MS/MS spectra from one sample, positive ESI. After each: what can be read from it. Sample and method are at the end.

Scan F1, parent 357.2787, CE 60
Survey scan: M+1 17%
67.055[60%] [C5H7+]
79.055[81%] [C6H7+]
81.071[56%] [C6H9+]
91.055[74%] [C7H7+]
95.086[100%] [C7H11+]
103.099[49%]
105.070[74%] [C8H9+]
135.863[51%]
Identity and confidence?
Tentative composition C24H37O2+. Confidence 0.71. Observed at 0.4 min.

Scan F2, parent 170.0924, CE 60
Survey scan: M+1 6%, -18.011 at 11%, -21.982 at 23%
55.935[12%]
56.050[5%] [C3H6N+]
68.050[13%] [C4H6N+]
69.984[2%]
72.045[7%]
81.045[6%] [C4H5N2+ loss of C3H7NO2]
82.066[2%] [C5H8N+ loss of C2H4N2O2]
83.061[14%] [C4H7N2+ loss of C3H5NO2]
86.993[2%]
87.994[6%]
88.991[5%]
93.045[4%]
93.058[4%]
95.061[51%] [C5H7N2+ loss of C2H5NO2]
96.069[100%]
97.077[15%] [C5H9N2+ loss of C2H3NO2]
100.025[2%]
100.076[4%]
101.026[8%]
102.022[7%]
105.004[4%]
106.004[11%]
107.001[9%]
107.960[5%]
109.076[33%] [C6H9N2+ loss of CH3NO2]
110.072[12%]
119.030[3%]
120.033[2%]
125.071[5%] [C6H9N2O+ loss of CH3NO]
126.103[11%] [C6H12N3+ loss of CO2]
128.020[2%]
128.951[7%]
129.020[14%]
130.017[8%]
146.961[4%]
170.092[34%] [C7H12N3O2+ (precursor)]
Identity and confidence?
Level 3: C7H11N3O2 | [M+H]+ | 3-methylhistidine or isomer | Cn1cncc1CC(N)C(=O)O. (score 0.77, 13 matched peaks). Observed at 1.3 min.

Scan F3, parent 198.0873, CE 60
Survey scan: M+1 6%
53.040[4%]
56.966[13%]
59.891[2%]
67.042[2%]
68.050[3%]
70.066[3%]
80.050[51%] [C5H6N+]
81.045[19%] [C4H5N2+]
82.053[3%]
82.066[3%]
84.082[10%] [C5H10N+]
84.960[33%]
95.061[32%] [C5H7N2+]
96.069[19%]
97.077[3%]
99.938[2%]
100.025[3%]
102.971[4%]
106.053[3%]
107.061[84%] [C6H7N2+ loss of C2H5NO3]
108.045[9%] [C6H6NO+ loss of C2H6N2O2]
108.069[3%]
109.040[11%] [C5H5N2O+ loss of C3H7NO2]
109.064[7%]
109.076[13%] [C6H9N2+ loss of C2H3NO3]
119.060[3%]
122.071[3%]
123.079[11%] [C6H9N3+•]
134.072[20%] [C7H8N3+ loss of CH2O2 + H2O]
135.055[15%] [C7H7N2O+ loss of CH5NO2]
137.071[4%]
150.977[3%]
152.082[100%] [C7H10N3O+ loss of CH2O2]
153.086[3%]
198.088[26%] [C8H12N3O3+ (precursor)]
What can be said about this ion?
C8H12N3O3+; most likely C8H11N3O3 as [M+H]+. No structure assigned. Confidence 0.93. Observed at 1.3 min.

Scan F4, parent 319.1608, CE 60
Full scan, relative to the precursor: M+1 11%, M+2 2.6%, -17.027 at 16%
57.034[1%]
60.056[14%]
68.050[1%]
69.034[3%]
70.066[100%] [C4H8N+]
71.050[4%] [C4H7O+]
72.045[1%]
72.082[4%]
80.050[1%]
84.082[4%]
96.045[3%]
97.029[1%]
97.077[1%]
98.061[2%]
112.088[4%]
114.067[4%]
116.071[12%] [C5H10NO2+]
130.098[3%]
137.071[1%]
144.066[4%] [C6H10NO3+]
158.092[5%]
166.098[1%]
175.119[7%] [C6H15N4O2+]
204.098[6%] [C7H14N3O4+]
256.127[1%]
274.139[1%]
301.150[10%]
319.161[26%] [C12H23N4O6+ (precursor)]
Identity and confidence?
C12H23N4O6+; most likely C12H22N4O6 as [M+H]+. No structure assigned. Confidence 0.82. Observed at 1.4 min.
Structure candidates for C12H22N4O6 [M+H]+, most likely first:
  Imidazolone A, NC(CCCN=C1NC(=O)C(CC(O)C(O)CO)N1)C(=O)O: 21%
  NC1=NC(CC(O)C(O)CO)C(=O)N1CCCC(N)C(=O)O: 10%
  NC(CCCN=C1NC(C(=O)O)CC(C(O)CO)N1)C(=O)O (in silico): 3%
  NC(CCCN=C1NCC(C(=O)C(O)C(O)CO)N1)C(=O)O (in silico): 3%
  none of these: 63%

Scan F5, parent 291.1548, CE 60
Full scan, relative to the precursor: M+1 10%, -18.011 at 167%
55.055[1%]
56.050[9%] [C3H6N+]
67.055[5%] [C5H7+]
80.050[1%]
82.066[1%]
84.081[100%] [C5H10N+]
85.065[2%]
98.061[1%]
116.071[1%]
130.086[19%] [C6H12NO2+]
162.076[3%]
273.144[9%]
291.155[3%] [C12H23N2O6+ (precursor)]
What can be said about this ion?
Composition C12H23N2O6+; not identified further. Confidence 0.99. Observed at 1.4 min.

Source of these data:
Organism or sample type: Rattus norvegicus
Mass spectrometer: Thermo Q Exactive Orbitrap
This injection: dose: 0.315 g/kg body weight; material: feces; time: 2 weeks; health: CCl4-induced liver fibrosis; treatment: Rhododendron molle extract
Data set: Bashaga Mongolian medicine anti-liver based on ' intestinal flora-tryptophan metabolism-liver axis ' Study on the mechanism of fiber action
